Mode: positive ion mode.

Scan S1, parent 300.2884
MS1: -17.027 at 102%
- above 30% of base peak: 62.0597 [C2H8NO+]
- 5-30%: 57.0696 [C4H9+], 71.0851 [C5H11+], 89.0592, 95.0851 [C7H11+], 121.0644, 133.0852, 149.0954, 282.2780 [C18H36NO+ (loss of H2O)], 283.2623 [C18H35O2+ (loss of NH3)], 300.2887 [precursor]
- below 5%: 81.0693 [C6H9+], 85.1008 [C6H13+], 97.1008 [C7H13+], 143.1698, 283.1752
Which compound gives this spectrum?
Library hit: Palmitoylethanolamide; C18H37NO2; [M+H]+; CCCCCCCCCCCCCCCC(=O)NCCO. The spectrum does not place double bonds or branches. Elutes at 106 s. CE 35.

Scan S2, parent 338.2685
- above 30% of base peak: 69.0695 [C5H9+], 71.0851 [C5H11+], 81.0695 [C6H9+], 83.0851 [C6H11+], 95.0850 [C7H11+], 97.1007 [C7H13+], 114.0908 [C6H12NO+], 135.1162 [C10H15+], 303.3039, 321.3141
- 5-30%: 67.0539 [C5H7+], 71.0489 [C4H7O+], 79.0540 [C6H7+], 85.1008 [C6H13+], 86.0596 [C4H8NO+], 93.0694 [C7H9+], 97.0644 [C6H9O+], 100.0751 [C5H10NO+], 107.0851 [C8H11+], 109.1007 [C8H13+], 111.0800 [C7H11O+], 111.1163 [C8H15+], 121.1005 [C9H13+], 123.1162 [C9H15+], 125.0954 [C8H13O+], 125.1317 [C9H17+], 128.1065 [C7H14NO+], 139.1110 [C9H15O+ (loss of C11H21NO2)], 142.1220 [C8H16NO+ (loss of C12H20O2)], 149.1318 [C11H17+ (loss of C9H19NO3)], 151.1478 [C11H19+ (loss of C9H17NO3)], 153.1267 [C10H17O+ (loss of C10H19NO2)], 163.1478 [C12H19+ (loss of C8H17NO3)], 167.1428 [C11H19O+ (loss of C9H17NO2)], 170.1536 [C10H20NO+ (loss of C10H16O2)], 212.2364 [C14H30N+ (loss of C6H6O3)]
Annotation?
The ion is C20H36NO3+. Estimated probability 0.99. Elutes at 107 s. CE 35.

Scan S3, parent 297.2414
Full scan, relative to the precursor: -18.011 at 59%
- above 30% of base peak: 67.0538 [C5H7+], 81.0695 [C6H9+], 91.0537 [C7H7+], 93.0694 [C7H9+], 95.0850 [C7H11+], 109.1008 [C8H13+ (loss of C10H20O3)], 121.1005 [C9H13+ (loss of C9H20O3)], 279.2314
- 5-30%: 79.0538 [C6H7+], 83.0854 [C6H11+], 97.0645 [C6H9O+], 105.0692 [C8H9+ (loss of C10H24O3)], 107.0852 [C8H11+ (loss of C10H22O3)], 124.0542, 135.1164 [C10H15+ (loss of C8H18O3)], 141.9282, 162.9644
Identity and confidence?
The ion is C18H33O3+. Class: Fatty Acyls. Estimated probability 1.00. Elutes at 109 s. CE 35.

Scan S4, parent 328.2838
- above 30% of base peak: 62.0597 [C2H8NO+], 98.9837
- 5-30%: 69.0695 [C5H9+], 71.0851 [C5H11+], 75.0256, 81.0693 [C6H9+], 93.0363, 97.9522, 117.0725, 123.1161 [C9H15+], 311.2935
Identity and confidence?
C19H38NO3+; most likely C19H37NO3 as [M+H]+. No structure assigned. Class: Organonitrogen compounds. Estimated probability 0.95. Elutes at 109 s. CE 35.

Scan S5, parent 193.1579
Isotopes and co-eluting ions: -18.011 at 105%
- above 30% of base peak: 67.0539 [C5H7+ (loss of C8H14O)], 81.0694 [C6H9+ (loss of C7H12O)], 91.0538 [C7H7+ (loss of C6H14O)], 93.0695 [C7H9+ (loss of C6H12O)], 95.0851 [C7H11+ (loss of C6H10O)], 105.0695 [C8H9+ (loss of C5H12O)], 107.0848 [C8H11+ (loss of C5H10O)], 119.0854 [C9H11+ (loss of C4H10O)], 175.1473 [C13H19+ (loss of H2O)]
- 5-30%: 55.0540 [C4H7+ (loss of C9H14O)], 80.9347, 121.1005 [C9H13+ (loss of C4H8O)], 193.1575 [precursor]
What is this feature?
The ion is C13H21O+. Estimated probability 1.00. Elutes at 113 s. CE 35.

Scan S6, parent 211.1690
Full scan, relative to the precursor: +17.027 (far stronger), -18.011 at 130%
- above 30% of base peak: 55.0539 [C4H7+ (loss of C9H16O2)], 67.0539 [C5H7+ (loss of C8H16O2)], 69.0695 [C5H9+ (loss of C8H14O2)], 81.0694 [C6H9+ (loss of C7H14O2)], 95.0851 [C7H11+ (loss of C6H12O2)], 98.9837, 107.0851 [C8H11+ (loss of C5H12O2)], 109.1007 [C8H13+ (loss of C5H10O2)], 119.0850
- 5-30%: 57.0694 [C4H9+ (loss of C9H14O2)], 79.0538 [C6H7+ (loss of C7H16O2)], 79.9374, 83.0853 [C6H11+ (loss of C7H12O2)], 91.0538 [C7H7+ (loss of C6H16O2)], 92.0614 [C7H8+•], 93.0694 [C7H9+ (loss of C6H14O2)], 95.0487 [C6H7O+ (loss of C7H16O)], 123.1161 [C9H15+ (loss of C4H8O2)], 133.1006 [C10H13+ (loss of C3H10O2)], 147.1164 [C11H15+ (loss of C2H8O2)], 175.1481 [C13H19+ (loss of 2 H2O)]
Best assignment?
The ion is C13H23O2+. Estimated probability 1.00. Elutes at 114 s. CE 35.

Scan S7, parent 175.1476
- above 30% of base peak: 59.9281, 79.0540 [C6H7+ (loss of C7H12)], 91.0538 [C7H7+ (loss of C6H12)], 98.8690, 98.9838, 105.0695 [C8H9+ (loss of C5H10)], 119.0851 [C9H11+ (loss of C4H8)], 133.1009 [C10H13+ (loss of C3H6)], 175.1471 [precursor]
What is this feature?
The ion is C13H19+. Estimated probability 1.00. Elutes at 114 s. CE 35.

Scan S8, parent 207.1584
- above 30% of base peak: 59.0488 [C3H7O+ (loss of C7H16O3)], 73.0644 [C4H9O+ (loss of C6H14O3)], 89.0592 [C4H9O2+ (loss of C6H14O2)]
- 5-30%: 55.0539 [C4H7+ (loss of C6H16O4)], 57.0696 [C4H9+ (loss of C6H14O4)], 87.0437 [C4H7O2+ (loss of C6H16O2)]
- below 5%: 85.0037, 97.0266, 101.0961 [C6H13O+ (loss of C4H10O3)], 139.1812
What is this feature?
C10H23O4+; most likely C10H22O4 as [M+H]+. No structure assigned. Estimated probability 0.97. Elutes at 116 s. CE 35.
Candidates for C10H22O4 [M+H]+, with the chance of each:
23% COCC(C)OCC(C)OCC(C)O
5% 3-[3-(3-methoxypropoxy)propoxy]propan-1-ol, COCCCOCCCOCCCO
3% 1-[1-(2-methoxypropoxy)propan-2-yloxy]propan-2-ol, COC(C)COCC(C)OCC(C)O
69% other

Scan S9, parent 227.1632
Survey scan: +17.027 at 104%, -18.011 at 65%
- above 30% of base peak: 69.0331 [C4H5O+ (loss of C9H18O2)], 81.0695 [C6H9+ (loss of C7H14O3)], 93.0693 [C7H9+ (loss of C6H14O3)], 99.0802 [C6H11O+ (loss of C7H12O2)], 100.1116, 109.1007 [C8H13+ (loss of C5H10O3)], 121.1006 [C9H13+ (loss of C4H10O3)], 123.0800 [C8H11O+ (loss of C5H12O2)], 125.0954 [C8H13O+ (loss of C5H10O2)], 151.1113 [C10H15O+ (loss of C3H8O2)], 191.1421 [C13H19O+ (loss of 2 H2O)], 209.1529 [C13H21O2+ (loss of H2O)]
- 5-30%: 63.9422, 69.0694 [C5H9+ (loss of C8H14O3)], 69.0929, 71.0488 [C4H7O+ (loss of C9H16O2)], 83.0849 [C6H11+ (loss of C7H12O3)], 107.0851 [C8H11+ (loss of C5H12O3)], 117.9220, 132.0305
Annotation?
C13H23O3+; most likely C13H22O3 as [M+H]+. No structure assigned. Estimated probability 0.95. Elutes at 122 s. CE 35.

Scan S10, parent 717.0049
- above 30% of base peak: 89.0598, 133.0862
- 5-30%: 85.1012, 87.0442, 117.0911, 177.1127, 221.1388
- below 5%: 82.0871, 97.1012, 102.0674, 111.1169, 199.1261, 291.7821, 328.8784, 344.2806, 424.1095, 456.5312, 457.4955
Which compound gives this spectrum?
Unknown. Elutes at 122 s. CE 35.

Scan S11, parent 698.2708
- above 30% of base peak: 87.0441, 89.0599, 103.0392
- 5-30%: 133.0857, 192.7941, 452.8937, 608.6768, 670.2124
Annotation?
No annotation. Elutes at 122 s. CE 35.

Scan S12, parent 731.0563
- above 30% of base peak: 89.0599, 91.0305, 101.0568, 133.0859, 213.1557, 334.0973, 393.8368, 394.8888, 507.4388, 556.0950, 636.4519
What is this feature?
Unassigned. Elutes at 123 s. CE 35.

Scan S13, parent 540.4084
- above 30% of base peak: 71.0851 [C5H11+], 87.0436 [C4H7O2+], 89.0593 [C4H9O2+], 103.0385 [C4H7O3+], 133.0853 [C6H13O3+], 341.1814, 523.3825 [C27H55O9+ (loss of NH3)], 540.4105 [precursor]
- 5-30%: 122.8607, 148.1325, 173.0201, 177.1113 [C8H17O4+], 195.8390, 240.1965, 288.2131
What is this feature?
The ion is C27H58NO9+. Class: Carboxylic acids and derivatives. Estimated probability 0.96. Elutes at 125 s. CE 35.

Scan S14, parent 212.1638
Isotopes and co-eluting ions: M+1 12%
- above 30% of base peak: 55.0539 [C4H7+ (loss of C8H15NO2)], 67.0538 [C5H7+ (loss of C7H15NO2)], 69.0695 [C5H9+ (loss of C7H13NO2)], 79.0538 [C6H7+ (loss of C6H15NO2)], 81.0694 [C6H9+ (loss of C6H13NO2)], 83.0850 [C6H11+ (loss of C6H11NO2)], 93.0693 [C7H9+ (loss of C5H13NO2)], 97.0643 [C6H9O+ (loss of C6H13NO)], 107.0849 [C8H11+ (loss of C4H11NO2)], 149.1319 [C11H17+ (loss of CH5NO2)], 166.1583 [C11H20N+ (loss of CH2O2)], 212.1633 [precursor]
- 5-30%: 56.9172, 57.0696 [C4H9+ (loss of C8H13NO2)], 65.9779, 70.9632, 71.0853 [C5H11+ (loss of C7H11NO2)], 86.0596 [C4H8NO+ (loss of C8H14O)], 86.0962 [C5H12N+ (loss of C7H10O2)], 95.0849 [C7H11+ (loss of C5H11NO2)], 96.0801 [C6H10N+ (loss of C6H12O2)], 100.0750 [C5H10NO+ (loss of C7H12O)], 114.0909 [C6H12NO+ (loss of C6H10O)], 121.9065, 135.1164 [C10H15+ (loss of C2H7NO2)], 184.1692 [C11H22NO+ (loss of CO)], 194.1534 [C12H20NO+ (loss of H2O)], 197.1315
Annotation?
The ion is C12H22NO2+. Estimated probability 1.00. Elutes at 129 s. CE 35.

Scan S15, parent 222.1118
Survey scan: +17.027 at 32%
- above 30% of base peak: 149.0227 [C8H5O3+ (loss of C4H11N)], 222.1115 [precursor]
- 5-30%: 65.0382 [C5H5+ (loss of C7H11NO3)], 105.0694 [C8H9+ (loss of C4H7NO3)], 121.0278 [C7H5O2+ (loss of C5H11NO)], 139.0382 [C7H7O3+ (loss of C5H9N)]
- below 5%: 68.0116, 80.9451, 107.0751, 207.9886
Which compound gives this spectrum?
The ion is C12H16NO3+. Estimated probability 1.00. Elutes at 131 s. CE 35.

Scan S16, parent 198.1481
- above 30% of base peak: 69.0695 [C5H9+ (loss of C6H11NO2)], 91.0537 [C7H7+ (loss of C4H13NO2)], 125.0339
- 5-30%: 59.0312, 93.0694 [C7H9+ (loss of C4H11NO2)], 93.8826, 97.0645 [C6H9O+ (loss of C5H11NO)], 98.0595 [C5H8NO+ (loss of C6H12O)], 115.0746 [C6H11O2+ (loss of C5H9N)], 124.0748 [C7H10NO+ (loss of C4H10O)], 139.0499, 152.1427 [C10H18N+ (loss of CH2O2)], 156.1008 [C8H14NO2+ (loss of C3H6)], 168.7983, 198.1481 [precursor]
What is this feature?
The ion is C11H20NO2+. Estimated probability 0.96. Elutes at 132 s. CE 35.

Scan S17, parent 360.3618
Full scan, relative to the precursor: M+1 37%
- above 30% of base peak: 91.0536 [C7H7+], 360.3614 [precursor]
- 5-30%: 268.2987 [C18H38N+ (loss of C7H8)], 324.3612
- below 5%: 66.9281, 102.8777, 104.0658
What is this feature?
[M]+ of C25H46N: Cetalkonium, CCCCCCCCCCCCCCCC[N+](C)(C)Cc1ccccc1, or an isomer much like it. Estimated probability 0.93. Elutes at 133 s. CE 35.
Candidates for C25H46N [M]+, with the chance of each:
93% Cetalkonium, CCCCCCCCCCCCCCCC[N+](C)(C)Cc1ccccc1
7% other

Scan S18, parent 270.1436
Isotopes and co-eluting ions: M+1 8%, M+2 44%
- above 30% of base peak: 72.0804 [C4H10N+ (loss of C8H10N2O4)], 129.1016 [C6H13N2O+ (loss of C6H7NO3)]
- 5-30%: 59.0488 [C3H7O+], 70.0647 [C4H8N+], 114.0544 [C5H8NO2+ (loss of C7H12N2O2)], 270.1441 [precursor]
- below 5%: 57.0696, 59.9928, 89.0593, 93.0898, 103.0748 [C5H11O2+ (loss of C7H9N3O2)], 126.0542 [C6H8NO2+ (loss of C6H12N2O2)], 142.0494, 158.1893, 181.0600, 199.0708, 255.9458
Identity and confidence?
C12H20N3O4+; most likely C12H19N3O4 as [M+H]+. No structure assigned. Estimated probability 0.92. Elutes at 134 s. CE 35.

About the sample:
Species: Homo sapiens
MS platform: Obitrap ID-X Tribrid
Material: tibial bone
Clinical group: deceased body donor
Decomposition stage: Skeletonised
Method: HILIC, positive ESI, metabolomics
Time: 834 days post-mortem
Dataset: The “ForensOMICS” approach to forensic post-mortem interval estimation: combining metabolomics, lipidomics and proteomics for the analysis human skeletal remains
